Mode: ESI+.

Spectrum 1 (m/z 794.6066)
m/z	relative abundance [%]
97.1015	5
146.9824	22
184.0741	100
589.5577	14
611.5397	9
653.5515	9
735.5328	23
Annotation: Peaks explained: 735.5328 C43H76O7P+, 589.5577 C39H73O3+, 184.0741 C5H15NO4P+. [M+H]+ of PC O-38:5, C46H84NO7P. (p = 0.91). It comes off at 21.8 min.

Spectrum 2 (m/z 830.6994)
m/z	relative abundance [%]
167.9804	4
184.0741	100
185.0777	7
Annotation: ether phosphatidylcholine; PC O-40:1; C48H96NO7P; [M+H]+. It comes off at 25.0 min.

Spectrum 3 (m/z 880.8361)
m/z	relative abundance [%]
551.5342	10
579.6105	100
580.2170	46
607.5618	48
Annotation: Likely formula C55H106O6 ([M+NH4]+, ion C55H110NO6+). Class: Glycerolipids. (p = 0.96). It comes off at 29.2 min.

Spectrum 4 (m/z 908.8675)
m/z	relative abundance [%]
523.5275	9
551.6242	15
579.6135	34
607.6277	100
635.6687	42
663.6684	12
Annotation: The ion is C57H114NO6+. Class: Glycerolipids. (p = 0.95). It comes off at 29.6 min.

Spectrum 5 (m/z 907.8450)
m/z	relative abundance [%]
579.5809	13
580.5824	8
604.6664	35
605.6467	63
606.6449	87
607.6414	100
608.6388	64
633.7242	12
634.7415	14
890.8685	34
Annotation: The ion is C56H111N2O6+. Another ion of the same compound would help confirm this. (p = 0.93). It comes off at 28.7 min.

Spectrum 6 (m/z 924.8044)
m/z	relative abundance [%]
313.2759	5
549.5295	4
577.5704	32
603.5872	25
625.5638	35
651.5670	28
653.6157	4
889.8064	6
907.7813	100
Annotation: Peaks explained: 907.7813 C59H103O6+, 603.5872 C44H75+, 313.2759 C19H37O3+. Best ion formula, uncertain: C59H106NO6+. It comes off at 27.6 min.

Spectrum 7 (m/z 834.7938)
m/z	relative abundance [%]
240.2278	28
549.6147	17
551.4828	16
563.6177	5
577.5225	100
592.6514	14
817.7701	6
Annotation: Fragment formulas: 817.7701 C53H101O5+, 577.5225 C37H69O4+. The ion is C53H104NO5+. (p = 0.90). It comes off at 28.8 min.

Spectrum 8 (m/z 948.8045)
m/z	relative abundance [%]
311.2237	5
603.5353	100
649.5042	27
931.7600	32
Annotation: Fragments: 603.5353 C39H71O4+, 311.2237 C18H31O4+. Best ion formula, uncertain: C61H106NO6+. It comes off at 27.5 min.

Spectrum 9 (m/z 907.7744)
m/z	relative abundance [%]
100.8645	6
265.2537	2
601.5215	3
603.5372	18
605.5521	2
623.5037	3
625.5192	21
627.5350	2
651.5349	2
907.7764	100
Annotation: Fragments: 623.5037 C39H68NaO4+, 603.5372 C39H71O4+, 265.2537 C18H33O+. Best ion formula, uncertain: C57H104NaO6+. It comes off at 28.3 min.

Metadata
Organism or sample type: Homo sapiens
Acquired on: LTQ Orbitrap Velos
Sample metadata: time: 48 h; strain: HEK293T; material: cells; treatment: viral protein NSP13 plasmid
Project: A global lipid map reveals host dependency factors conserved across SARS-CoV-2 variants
